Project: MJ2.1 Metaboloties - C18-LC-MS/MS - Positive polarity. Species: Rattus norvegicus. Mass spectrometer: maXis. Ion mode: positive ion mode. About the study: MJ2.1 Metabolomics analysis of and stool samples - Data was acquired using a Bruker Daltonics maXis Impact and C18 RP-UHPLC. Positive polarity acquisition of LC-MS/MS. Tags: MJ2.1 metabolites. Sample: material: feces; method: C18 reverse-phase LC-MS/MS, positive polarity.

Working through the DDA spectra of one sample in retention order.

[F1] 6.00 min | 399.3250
**BIG PEAKS** 399.327 [precursor]
**MID-SIZE PEAKS** 71.086 [C5H11+]	81.070 [C6H9+]	83.086 [C6H11+]	95.085 [C7H11+]	107.085 [C8H11+]	109.101 [C8H13+]	121.101 [C9H13+]	135.117 [C10H15+]	147.116 [C11H15+]	149.133 [C11H17+]	159.117 [C12H15+]	161.133 [C12H17+]	381.314 [C27H41O+ (loss of H2O)]
Annotation: Ion formula C27H43O2+; adduct and structure open.

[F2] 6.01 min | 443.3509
**BIG PEAKS** 149.096 [C10H13O+]
**MID-SIZE PEAKS** 81.070 [C6H9+]	95.085 [C7H11+]	165.091 [C10H13O2+]
**SMALL PEAKS** 69.070 [C5H9+]	83.086 [C6H11+]	93.070 [C7H9+]	105.070 [C8H9+]	109.101 [C8H13+]	119.086 [C9H11+]	123.117 [C9H15+]	135.116 [C10H15+]	159.117 [C12H15+]	425.343 [C29H45O2+ (loss of H2O)]
Annotation: Ion formula C29H47O3+; adduct and structure open.

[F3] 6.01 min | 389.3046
**BIG PEAKS** 81.070 [C6H9+]	161.132 [C12H17+]	371.294 [C25H39O2+ (loss of H2O)]
**MID-SIZE PEAKS** 95.085 [C7H11+]	107.085 [C8H11+]	115.075 [C6H11O2+]	121.101 [C9H13+]	133.101 [C10H13+]	135.117 [C10H15+]	147.117 [C11H15+]	149.132 [C11H17+]	175.148 [C13H19+]	189.164 [C14H21+]	235.169 [C15H23O2+ (loss of C10H18O)]
Annotation: Ion formula C25H41O3+; adduct and structure open. Class: Steroids and steroid derivatives.
Ranked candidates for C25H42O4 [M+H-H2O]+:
- Methyl Deoxycholate, COC(=O)CCC(C)C1CCC2C3CCC4CC(O)CCC4(C)C3CC(O)C12C, p=23%
- COC1CCC2(C)C(CCC3C2CC(O)C2(C)C(C(C)CCC(=O)O)CCC32)C1, p=3%
- something else, p=74%

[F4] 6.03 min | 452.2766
**BIG PEAKS** 311.257 [C19H35O3+ (loss of C2H8NO4P)]
**MID-SIZE PEAKS** 175.112 [C12H15O+]	280.263 [C18H34NO+ (loss of C3H9O6P)]
**SMALL PEAKS** 55.055 [C4H7+]	62.060 [C2H8NO+]	69.070 [C5H9+]	81.070 [C6H9+]	83.085 [C6H11+]	95.086 [C7H11+]	107.086 [C8H11+]	109.101 [C8H13+]	161.096	357.276	414.030
Annotation: Level 3: LPE 16:1 | C21H42NO7P | [M+H]+.

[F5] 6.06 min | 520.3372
**BIG PEAKS** 104.107 [C5H14NO+]	184.074 [C5H15NO4P+]
**SMALL PEAKS** 50.069	83.086 [C6H11+]	86.096 [C5H12N+]	183.080 [C13H11O+]	289.057	427.057
Annotation: LPC 18:2, C26H50NO7P, [M+H]+; lysophosphatidylcholine by its class-specific fragments.

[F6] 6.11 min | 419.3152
**BIG PEAKS** 401.304 [C26H41O3+ (loss of H2O)]
**MID-SIZE PEAKS** 83.086 [C6H11+]	107.085 [C8H11+]	121.101 [C9H13+]	149.133 [C11H17+]
**SMALL PEAKS** 69.070 [C5H9+]	71.086 [C5H11+]	81.070 [C6H9+]	109.101 [C8H13+]	111.080 [C7H11O+]	167.142	217.158 [C15H21O+]	383.296	400.331
Annotation: Ion formula C26H43O4+; adduct and structure open.

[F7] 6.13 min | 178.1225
**BIG PEAKS** 119.049 [C8H7O+ (loss of C3H9N)]	178.122 [precursor]
**MID-SIZE PEAKS** 58.066 [C3H8N+ (loss of C8H8O)]	88.021	91.054 [C7H7+ (loss of C4H9NO)]	155.975
**SMALL PEAKS** 88.086	96.937	128.951	131.975	132.959	145.042	146.960	160.825
Annotation: Ion formula C11H16NO+; adduct and structure open.
Ranked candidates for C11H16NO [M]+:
- trimethyl(phenacyl)azanium, C[N+](C)(C)CC(=O)c1ccccc1, p=23%
- (3-formylphenyl)methyl-trimethylazanium, C[N+](C)(C)Cc1cccc(C=O)c1, p=18%
- (2-formylphenyl)methyl-trimethylazanium, C[N+](C)(C)Cc1ccccc1C=O, p=17%
- (4-formylphenyl)methyl-trimethylazanium, C[N+](C)(C)Cc1ccc(C=O)cc1, p=4%
- something else, p=38%

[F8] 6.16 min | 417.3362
**BIG PEAKS** 133.101 [C10H13+]	399.326 [C27H43O2+ (loss of H2O)]	417.336 [precursor]
**MID-SIZE PEAKS** 81.070 [C6H9+]	95.085 [C7H11+]	107.086 [C8H11+]	109.101 [C8H13+]	121.101 [C9H13+]	135.117 [C10H15+]	151.112 [C10H15O+]	175.111 [C12H15O+]	187.148 [C14H19+]	215.179	381.315 [C27H41O+ (loss of 2 H2O)]
Annotation: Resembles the [M+H-H2O]+ spectrum of cholestan-6-oxo-3,5-diol (LMST01010126) (CC(C)CCCC(C)C1CCC2C3CC(=O)C4(O)CC(O)CCC4(C)C3CCC12C, m/z 401.3414); the precursor differs by +O. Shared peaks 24, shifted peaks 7. Ion formula C27H45O3+. Treat the relationship as a lead only.

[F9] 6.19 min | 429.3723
**BIG PEAKS** 149.096 [C10H13O+]	189.127 [C13H17O+]
**SMALL PEAKS** 69.070 [C5H9+]	81.070	95.085 [C7H11+]	109.101 [C8H13+]	123.117 [C9H15+]	175.112 [C12H15O+]	203.143 [C14H19O+]	411.324
Annotation: Ion formula C29H49O2+; adduct and structure open. Class: Prenol lipids.

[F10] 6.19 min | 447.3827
**BIG PEAKS** 149.096 [C10H13O+]	189.127 [C13H17O+]
**MID-SIZE PEAKS** 165.091 [C10H13O2+]
**SMALL PEAKS** 69.070 [C5H9+]	81.070 [C6H9+]	95.086 [C7H11+]	109.101 [C8H13+]	133.101 [C10H13+]	151.075 [C9H11O2+]	175.111 [C12H15O+]	203.144 [C14H19O+]	238.147	401.418	411.364
Annotation: Ion C29H51O3+, likely [M+H]+ of C29H50O3; structure open. Class: Prenol lipids.
Ranked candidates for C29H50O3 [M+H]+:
- 13-hydroxy-alpha-tocopherol, Cc1c(C)c2c(c(C)c1O)CCC(C)(CCCC(C)CCCC(C)CCCC(C)CO)O2, p=7%
- Cc1c(C)c2c(c(C)c1O)CCC(C)(CCCC(C)CCCC(C)CCCC(C)(C)O)O2, p=5%
- Tocopherylquinone, CC1=C(C)C(=O)C(CCC(C)(O)CCCC(C)CCCC(C)CCCC(C)C)=C(C)C1=O, p=3%
- something else, p=85%

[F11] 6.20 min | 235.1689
**BIG PEAKS** 235.169 [precursor]
**MID-SIZE PEAKS** 57.070 [C4H9+ (loss of C11H14O2)]	179.107 [C11H15O2+ (loss of C4H8)]
Annotation: Ion C15H23O2+, likely [M+H]+ of C15H22O2; structure open.
Ranked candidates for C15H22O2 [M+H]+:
- 3,5-Ditert-butyl-4-hydroxybenzaldehyde, CC(C)(C)c1cc(C=O)cc(C(C)(C)C)c1O, p=34%
- butan-2-yl 4-tert-butylbenzoate, CCC(C)OC(=O)c1ccc(C(C)(C)C)cc1, p=7%
- 3,5-Di-tert-butylsalicylaldehyde, CC(C)(C)c1cc(C=O)c(O)c(C(C)(C)C)c1, p=5%
- 2-methylpropyl 4-butylbenzoate, CCCCc1ccc(C(=O)OCC(C)C)cc1, p=5%
- something else, p=49%

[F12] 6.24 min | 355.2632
**BIG PEAKS** 355.263 [precursor]
**MID-SIZE PEAKS** 105.070 [C8H9+]	107.086 [C8H11+]	159.117 [C12H15+ (loss of C12H20O2)]
**SMALL PEAKS** 81.070 [C6H9+]	93.070 [C7H9+]	95.086 [C7H11+]	119.086 [C9H11+]	121.101 [C9H13+]	133.101 [C10H13+]	145.101 [C11H13+]	241.195 [C18H25+ (loss of C6H10O2)]	255.211 [C19H27+ (loss of C5H8O2)]	308.899
Annotation: Ion formula C24H35O2+; adduct and structure open.

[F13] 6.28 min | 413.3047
**BIG PEAKS** 259.169 [C17H23O2+ (loss of C10H18O)]	385.310 [C26H41O2+ (loss of CO)]
**MID-SIZE PEAKS** 257.191
**SMALL PEAKS** 95.086 [C7H11+]	107.085 [C8H11+]	109.101 [C8H13+]	119.086 [C9H11+]	135.081 [C9H11O+]	145.102	149.096 [C10H13O+]	171.117 [C13H15+]	201.129	239.179 [C18H23+ (loss of C9H18O3)]	395.296 [C27H39O2+ (loss of H2O)]
Annotation: Ion formula C27H41O3+; adduct and structure open.

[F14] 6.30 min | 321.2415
**BIG PEAKS** 179.143 [C12H19O+ (loss of C8H14O2)]	321.242 [precursor]
**MID-SIZE PEAKS** 123.080 [C8H11O+ (loss of C12H22O2)]	265.180 [C16H25O3+ (loss of C4H8)]
**SMALL PEAKS** 54.971	69.070 [C5H9+]	71.086 [C5H11+]	84.960	89.912	95.086 [C7H11+]	119.086 [C9H11+]	121.101 [C9H13+]	160.120	318.172
Annotation: Ion formula C20H33O3+; adduct and structure open.

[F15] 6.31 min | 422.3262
**BIG PEAKS** 309.257 [C23H33+ (loss of C2H11NO4)]	355.263 [C24H35O2+ (loss of CH9NO2)]	373.274 [C24H37O3+ (loss of CH7NO)]
**MID-SIZE PEAKS** 145.101 [C11H13+]	149.133 [C11H17+]	215.180 [C16H23+]	337.252 [C24H33O+ (loss of CH11NO3)]	369.279 [C25H37O2+ (loss of 2 H2O + NH3)]	405.300 [C25H41O4+ (loss of NH3)]
**SMALL PEAKS** 147.117 [C11H15+]	199.148 [C15H19+]	213.164 [C16H21+]	310.260	319.242 [C24H31+ (loss of CH13NO4)]
Annotation: Ion formula C25H44NO4+; adduct and structure open. Class: Steroids and steroid derivatives.

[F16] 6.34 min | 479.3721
**BIG PEAKS** 165.091 [C10H13O2+]
**MID-SIZE PEAKS** 81.070 [C6H9+]	149.096 [C10H13O+]
**SMALL PEAKS** 69.070 [C5H9+]	83.086 [C6H11+]	95.086 [C7H11+]	107.085 [C8H11+]	109.101 [C8H13+]	123.117 [C9H15+]	189.127 [C13H17O+]	205.122 [C13H17O2+]	361.881	425.341 [C29H45O2+ (loss of 3 H2O)]
Annotation: Ion C29H51O5+, likely [M+H]+ of C29H50O5; structure open. Class: Prenol lipids.
Ranked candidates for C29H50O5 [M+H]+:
- Cc1c(C)c2c(c(C)c1O)CCC(C)(CCCC(C)CCCC(C)(O)CCC(O)C(C)(C)O)O2, p=30%
- Cc1c(C)c2c(c(C)c1O)CCC(C)(CCCC(CO)CCCC(CO)CCCC(C)CO)O2, p=12%
- CCC(O)C(O)CCC(C)(O)CCCC(C)CCCC1(C)CCc2c(C)c(O)c(C)c(C)c2O1, p=6%
- something else, p=52%

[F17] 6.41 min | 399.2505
**BIG PEAKS** 57.070 [C4H9+ from *CCCC]	199.073 [C6H16O5P+]
**MID-SIZE PEAKS** 55.055 [C4H7+]	83.086 [C6H11+]	98.984 [H4O4P+]	101.096 [C6H13O+ from *CCOCCCC]	143.010 [C2H8O5P+]	299.161 [C12H28O6P+ from *OP(=O)(OCCOCCCC)OCCOCCCC]
**SMALL PEAKS** 59.050 [C3H7O+]	71.086 [C5H11+]	81.070 [C6H9+]	109.101 [C8H13+]	125.000 [C2H6O4P+]	381.316
Annotation: C18H39O7P, seen as [M+H]+; assigned to Tri(butoxyethyl)phosphate, CCCCOCCOP(=O)(OCCOCCCC)OCCOCCCC. Class: Organic phosphoric acids and derivatives.
Ranked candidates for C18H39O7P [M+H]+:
- Tri(butoxyethyl)phosphate, CCCCOCCOP(=O)(OCCOCCCC)OCCOCCCC, p=97%
- something else, p=3%

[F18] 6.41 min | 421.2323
**BIG PEAKS** 421.232 [precursor]
**MID-SIZE PEAKS** 146.982 [C2H5NaO4P+]	321.144 [C12H27NaO6P+ (loss of C6H12O)]
**SMALL PEAKS** 95.085	135.117	141.088	147.117 [C11H15+]	151.075 [C9H11O2+]	203.044 [C6H13NaO4P+]	221.055 [C6H15NaO5P+]	325.251 [C16H38O4P+ (loss of C2HNaO3)]	353.247	371.260	404.286
Annotation: Ion C18H39NaO7P+, likely [M+Na]+ of C18H39O7P; structure open. Class: Organic phosphoric acids and derivatives.
Ranked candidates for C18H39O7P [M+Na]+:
- Tri(butoxyethyl)phosphate, CCCCOCCOP(=O)(OCCOCCCC)OCCOCCCC, p=17%
- something else, p=83%

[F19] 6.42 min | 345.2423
**BIG PEAKS** 137.060 [C8H9O2+]	177.091 [C11H13O2+ (loss of C11H20O)]
**MID-SIZE PEAKS** 163.075 [C10H11O2+ (loss of C12H22O)]	191.107 [C12H15O2+ (loss of C10H18O)]
**SMALL PEAKS** 69.070	81.070 [C6H9+]	95.086 [C7H11+]	97.102	109.101 [C8H13+]	123.117 [C9H15+]	161.097 [C11H13O+ (loss of C11H20O2)]	203.107 [C13H15O2+ (loss of C9H18O)]	306.106	345.240 [precursor]
Annotation: Ion formula C22H33O3+; adduct and structure open.

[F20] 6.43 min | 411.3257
**BIG PEAKS** 411.326 [precursor]
**MID-SIZE PEAKS** 81.070 [C6H9+]	95.085 [C7H11+]	105.069 [C8H9+]	107.085 [C8H11+]	109.101 [C8H13+]	121.101 [C9H13+]	135.117 [C10H15+]	147.117 [C11H15+]	161.133 [C12H17+]	215.179 [C16H23+ (loss of C12H20O2)]
**SMALL PEAKS** 93.070 [C7H9+]	149.133 [C11H17+]	173.132 [C13H17+]
Annotation: Ion formula C28H43O2+; adduct and structure open. Class: Steroids and steroid derivatives.

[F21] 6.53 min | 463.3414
**BIG PEAKS** 445.332 [C28H45O4+ (loss of H2O)]
**MID-SIZE PEAKS** 69.070 [C5H9+]	81.070 [C6H9+]	83.085 [C6H11+]	93.070 [C7H9+]	95.086 [C7H11+]	107.085 [C8H11+]	109.101 [C8H13+]	121.101 [C9H13+]	149.096 [C10H13O+]	149.133 [C11H17+]
**SMALL PEAKS** 111.080 [C7H11O+]	151.075 [C9H11O2+]	277.180 [C17H25O3+ (loss of C11H22O2)]
Annotation: Ion formula C28H47O5+; adduct and structure open.

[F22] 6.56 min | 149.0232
**BIG PEAKS** 149.023 [precursor]
**MID-SIZE PEAKS** 121.029 [C7H5O2+ (loss of CO)]
**SMALL PEAKS** 65.039 [C5H5+ (loss of C3O3)]	67.935	86.026	105.034 [C7H5O+ (loss of CO2)]	105.070	122.019	126.972	144.983
Annotation: Ion formula C8H5O3+; adduct and structure open.

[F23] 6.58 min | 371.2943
**BIG PEAKS** 371.296 [precursor]
**MID-SIZE PEAKS** 81.070 [C6H9+]	95.085 [C7H11+]	107.086 [C8H11+]	109.101 [C8H13+]	121.101 [C9H13+]	133.101 [C10H13+]	135.117 [C10H15+]	147.117 [C11H15+]	149.132 [C11H17+]	161.132 [C12H17+]	235.169 [C15H23O2+ (loss of C10H16)]
**SMALL PEAKS** 159.117 [C12H15+]	261.186 [C17H25O2+ (loss of C8H14)]
Annotation: Ion formula C25H39O2+; adduct and structure open. Class: Steroids and steroid derivatives.

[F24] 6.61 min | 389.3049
**BIG PEAKS** 371.294 [C25H39O2+ (loss of H2O)]
**MID-SIZE PEAKS** 81.070 [C6H9+]	95.085 [C7H11+]	107.086 [C8H11+]	109.101 [C8H13+]	121.101 [C9H13+]	135.117 [C10H15+]	147.117 [C11H15+]	149.133 [C11H17+]	161.132 [C12H17+]	175.148 [C13H19+]	215.180 [C16H23+ (loss of C9H18O3)]	339.269 [C24H35O+ (loss of CH6O2)]
**SMALL PEAKS** 133.101 [C10H13+]
Annotation: Ion formula C25H41O3+; adduct and structure open. Class: Steroids and steroid derivatives.
Ranked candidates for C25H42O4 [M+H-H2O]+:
- Methyl Deoxycholate, COC(=O)CCC(C)C1CCC2C3CCC4CC(O)CCC4(C)C3CC(O)C12C, p=23%
- COC1CCC2(C)C(CCC3C2CC(O)C2(C)C(C(C)CCC(=O)O)CCC32)C1, p=3%
- something else, p=74%

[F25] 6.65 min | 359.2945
**BIG PEAKS** 81.070 [C6H9+]	95.086 [C7H11+]	121.101 [C9H13+]	135.117 [C10H15+]	149.133 [C11H17+]	359.295 [precursor]
**MID-SIZE PEAKS** 107.086 [C8H11+]	109.101 [C8H13+]	123.117 [C9H15+]	163.148 [C12H19+ (loss of C12H20O2)]	177.164 [C13H21+ (loss of C11H18O2)]	195.138 [C12H19O2+ (loss of C12H20)]	249.185 [C16H25O2+ (loss of C8H14)]	323.274 [C24H35+ (loss of 2 H2O)]
Annotation: C24H40O3, seen as [M+H-H2O]+. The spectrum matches Lithocholic acid, CC(CCC(=O)O)C1CCC2C3CCC4CC(O)CCC4(C)C3CCC12C (MSI level 2). Compound class: Lipids and lipid-like molecules > Steroids and steroid derivatives.

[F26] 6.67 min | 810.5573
**BIG PEAKS** 89.060 [C4H9O2+]	133.086 [C6H13O3+]
**MID-SIZE PEAKS** 71.086 [C5H11+]	87.044 [C4H7O2+]	247.205 [C17H27O+]	291.230
**SMALL PEAKS** 57.070 [C4H9+]	85.101 [C6H13+]	121.065 [C8H9O+]	131.070 [C6H11O3+]	147.080 [C10H11O+]	165.091 [C10H13O2+]	175.097	177.113 [C8H17O4+]
Annotation: Ion C41H80NO14+, likely [M+NH4]+ of C41H76O14; structure open. Class: Phenol ethers.
Ranked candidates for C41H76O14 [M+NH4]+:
- CCCCCCCCCc1ccc(OCCOCCOCCOCCOCCOCCOCCOCCOCCOCCOCCOCCOCCO)cc1, p=46%
- CCCCCCC(C)(C)c1ccc(OCCOCCOCCOCCOCCOCCOCCOCCOCCOCCOCCOCCOCCO)cc1, p=7%
- CCC(C)CCC(CC)c1ccc(OCCOCCOCCOCCOCCOCCOCCOCCOCCOCCOCCOCCOCCO)cc1, p=5%
- CCCCCC(C)(CC)c1ccc(OCCOCCOCCOCCOCCOCCOCCOCCOCCOCCOCCOCCOCCO)cc1, p=4%
- something else, p=38%

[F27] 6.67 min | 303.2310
**BIG PEAKS** 149.096 [C10H13O+ (loss of C10H18O)]
**MID-SIZE PEAKS** 303.231 [precursor]
**SMALL PEAKS** 65.056	81.070 [C6H9+]	81.943	94.911	95.086 [C7H11+]	147.117 [C11H15+ (loss of C9H16O2)]
Annotation: Ion formula C20H31O2+; adduct and structure open.
Ranked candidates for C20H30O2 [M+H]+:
- Pisiferanol, CC(C)c1cc2c(cc1O)CC1(O)CCCC(C)(C)C1CC2, p=17%
- C=CC1(C)CCC2(C)C3=C(CCC2C1)C(C)(C)C(O)CC3=O, p=8%
- Hinokiol, CC(C)c1cc2c(cc1O)C1(C)CCC(O)C(C)(C)C1CC2, p=5%
- something else, p=70%

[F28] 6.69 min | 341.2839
**BIG PEAKS** 323.273 [C24H35+ (loss of H2O)]	341.284 [precursor]
**MID-SIZE PEAKS** 81.070 [C6H9+]	85.065 [C5H9O+]	95.085 [C7H11+]	109.101 [C8H13+]	135.117 [C10H15+]	213.163 [C16H21+ (loss of C8H16O)]
**SMALL PEAKS** 107.085 [C8H11+]	121.101 [C9H13+]	147.116 [C11H15+ (loss of C13H22O)]	159.117 [C12H15+ (loss of C12H22O)]	187.149 [C14H19+ (loss of C10H18O)]	227.180 [C17H23+ (loss of C7H14O)]
Annotation: Ion formula C24H37O+; adduct and structure open. Class: Steroids and steroid derivatives.

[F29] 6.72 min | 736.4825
**BIG PEAKS** 103.039 [C4H7O3+]
**MID-SIZE PEAKS** 71.086 [C5H11+]	87.044 [C4H7O2+]	89.060 [C4H9O2+]
**SMALL PEAKS** 57.070 [C4H9+]	85.101 [C6H13+]	121.065 [C8H9O+]	131.071 [C6H11O3+]	133.086 [C6H13O3+]	147.065 [C6H11O4+]	149.096 [C10H13O+]	247.206 [C17H27O+]	291.230	543.293
Annotation: Ion C37H70NO13+, likely [M+NH4]+ of C37H66O13; structure open. Class: Phenol ethers.
Ranked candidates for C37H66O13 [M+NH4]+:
- CCCCCCCCCc1ccc(OCCOCCOCCOCCOCCOCCOCCOCCOCCOCCOCC(=O)O)cc1, p=45%
- CCC(C)CCC(CC)c1ccc(OCCOCCOCCOCCOCCOCCOCCOCCOCCOCCOCC(=O)O)cc1, p=7%
- something else, p=48%

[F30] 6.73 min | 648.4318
**BIG PEAKS** 87.044 [C4H7O2+]	103.039 [C4H7O3+]
**MID-SIZE PEAKS** 71.086 [C5H11+]	85.101 [C6H13+]	89.060 [C4H9O2+]	291.231 [C19H31O2+]
**SMALL PEAKS** 57.070 [C4H9+]	121.065 [C8H9O+]	131.070 [C6H11O3+]	133.086 [C6H13O3+]	147.065 [C6H11O4+]	147.080 [C10H11O+]	175.097 [C8H15O4+]	247.206 [C17H27O+]
Annotation: Ion C33H62NO11+, likely [M+NH4]+ of C33H58O11; structure open. Class: Phenol ethers.
Ranked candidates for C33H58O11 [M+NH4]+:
- CCCCCCCCCc1ccc(OCCOCCOCCOCCOCCOCCOCCOCCOCC(=O)O)cc1 (in silico), p=11%
- CCC(C)CCC(CC)c1ccc(OCCOCCOCCOCCOCCOCCOCCOCCOCC(=O)O)cc1, p=5%
- something else, p=84%

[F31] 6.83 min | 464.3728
**BIG PEAKS** 411.326 [C28H43O2+ (loss of 2 H2O + NH3)]
**MID-SIZE PEAKS** 95.086 [C7H11+]	121.102 [C9H13+]	149.096 [C10H13O+]	255.211 [C19H27+]	383.332 [C27H43O+ (loss of CH7NO3)]	393.315 [C28H41O+ (loss of H9NO3)]	412.330
**SMALL PEAKS** 81.070 [C6H9+]	107.086 [C8H11+]	135.117 [C10H15+]	149.133 [C11H17+]	165.091 [C10H13O2+]	283.242
Annotation: Ion C28H50NO4+, likely [M+NH4]+ of C28H46O4; structure open. Class: Steroids and steroid derivatives.

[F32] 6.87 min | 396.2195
**BIG PEAKS** 337.182 [C19H29O3S+ (loss of C2H5NO)]	355.193 [C19H31O4S+ (loss of C2H3N)]
**MID-SIZE PEAKS** 335.167 [C19H27O3S+ (loss of C2H7NO)]
**SMALL PEAKS** 57.070 [C4H9+]	69.070 [C5H9+]	83.086	95.085 [C7H11+]	109.102	147.117 [C11H15+]	274.996	338.077	338.185	374.373	378.209 [C21H32NO3S+ (loss of H2O)]
Annotation: Formula only (level 4): ion C21H34NO4S+; adduct uncertain.

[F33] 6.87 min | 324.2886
**BIG PEAKS** 57.070 [C4H9+]	62.060 [C2H8NO+]	69.070 [C5H9+]	71.086 [C5H11+]	81.070 [C6H9+]	83.086 [C6H11+]	85.101 [C6H13+]	95.085 [C7H11+]	97.101 [C7H13+]	135.117 [C10H15+ (loss of C10H23NO2)]	149.133 [C11H17+ (loss of C9H21NO2)]	247.242 [C18H31+ (loss of C2H7NO2)]	265.253 [C18H33O+ (loss of C2H5NO)]
**MID-SIZE PEAKS** 121.101 [C9H13+]
Annotation: NAE 18:2, C20H37NO2, [M+H]+; N-acylethanolamine by its class-specific fragments. Double-bond position and branching are not determined.
